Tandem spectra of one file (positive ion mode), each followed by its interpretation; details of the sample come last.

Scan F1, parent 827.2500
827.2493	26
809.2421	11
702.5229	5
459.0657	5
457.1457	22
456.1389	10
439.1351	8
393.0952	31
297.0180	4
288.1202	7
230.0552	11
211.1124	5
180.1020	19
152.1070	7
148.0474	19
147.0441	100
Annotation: No annotation. RT = 4.2 min

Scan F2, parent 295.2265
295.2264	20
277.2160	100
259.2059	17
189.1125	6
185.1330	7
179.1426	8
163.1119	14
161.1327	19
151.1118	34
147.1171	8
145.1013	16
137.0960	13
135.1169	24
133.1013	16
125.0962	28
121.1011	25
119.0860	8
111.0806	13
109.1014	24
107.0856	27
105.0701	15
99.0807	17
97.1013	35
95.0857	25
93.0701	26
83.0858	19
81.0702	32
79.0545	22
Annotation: Composition C18H31O3+; not identified further. RT = 4.3 min.
Annotated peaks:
- 79.0545 C6H7+
- 81.0702 C6H9+
- 83.0858 C6H11+
- 93.0701 C7H9+
- 95.0857 C7H11+
- 97.1013 C7H13+
- 99.0807 C6H11O+
- 105.0701 C8H9+
- 107.0856 C8H11+
- 109.1014 C8H13+
- 111.0806 C7H11O+
- 119.0860 C9H11+
- 121.1011 C9H13+
- 125.0962 C8H13O+
- 133.1013 C10H13+
- 135.1169 C10H15+
- 137.0960 C9H13O+
- 145.1013 C11H13+
- 147.1171 C11H15+
- 151.1118 C10H15O+
- 161.1327 C12H17+
- 163.1119 C11H15O+
- 179.1426 C12H19O+
- 259.2059 C18H27O+
- 277.2160 C18H29O2+
- 295.2264 precursor

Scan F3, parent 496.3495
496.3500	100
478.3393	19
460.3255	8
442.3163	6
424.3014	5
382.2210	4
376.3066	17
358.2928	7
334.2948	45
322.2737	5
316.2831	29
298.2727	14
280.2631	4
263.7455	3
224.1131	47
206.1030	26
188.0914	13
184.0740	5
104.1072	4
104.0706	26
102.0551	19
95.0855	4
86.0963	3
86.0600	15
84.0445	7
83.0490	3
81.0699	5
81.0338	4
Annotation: Likely formula C24H49NO9 ([M+H]+, ion C24H50NO9+). RT = 4.2 min.
Annotated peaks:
- 81.0338 C5H5O+
- 81.0699 C6H9+
- 83.0490 C5H7O+
- 84.0445 C4H6NO+
- 86.0600 C4H8NO+
- 86.0963 C5H12N+
- 95.0855 C7H11+
- 102.0551 C4H8NO2+
- 104.0706 C4H10NO2+
- 104.1072 C5H14NO+
- 184.0740 C9H12O4+•
- 188.0914 C8H14NO4+
- 206.1030 C8H16NO5+
- 224.1131 C8H18NO6+
- 298.2727 C18H36NO2+
- 316.2831 C18H38NO3+
- 334.2948 C18H40NO4+
- 376.3066 C20H42NO5+
- 442.3163 C24H44NO6+
- 460.3255 C24H46NO7+
- 478.3393 C24H48NO8+
- 496.3500 precursor

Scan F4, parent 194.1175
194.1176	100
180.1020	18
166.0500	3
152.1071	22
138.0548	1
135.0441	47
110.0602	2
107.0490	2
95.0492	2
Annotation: Composition C11H16NO2+; not identified further. May be an in-source fragment. RT = 4.1 min.
Annotated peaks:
- 107.0490 C7H7O+
- 110.0602 C6H8NO+
- 135.0441 C8H7O2+
- 152.1071 C9H14NO+
- 180.1020 C10H14NO2+
- 194.1176 precursor

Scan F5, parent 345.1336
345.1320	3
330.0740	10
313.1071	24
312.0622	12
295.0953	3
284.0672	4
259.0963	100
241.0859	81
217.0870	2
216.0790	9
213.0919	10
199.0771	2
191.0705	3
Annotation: Composition C19H21O6+; not identified further. RT = 4.2 min.
Annotated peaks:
- 213.0919 C14H13O2+
- 241.0859 C15H13O3+
- 259.0963 C15H15O4+
- 313.1071 C18H17O5+
- 345.1320 precursor

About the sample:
Species: Zea mays
Mass spectrometer: Q-Exactive
Preparation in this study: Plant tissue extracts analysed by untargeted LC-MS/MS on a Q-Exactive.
Material: seed
Time: time point T3
Treatment: uninoculated control
Title: Corn Time Laps II
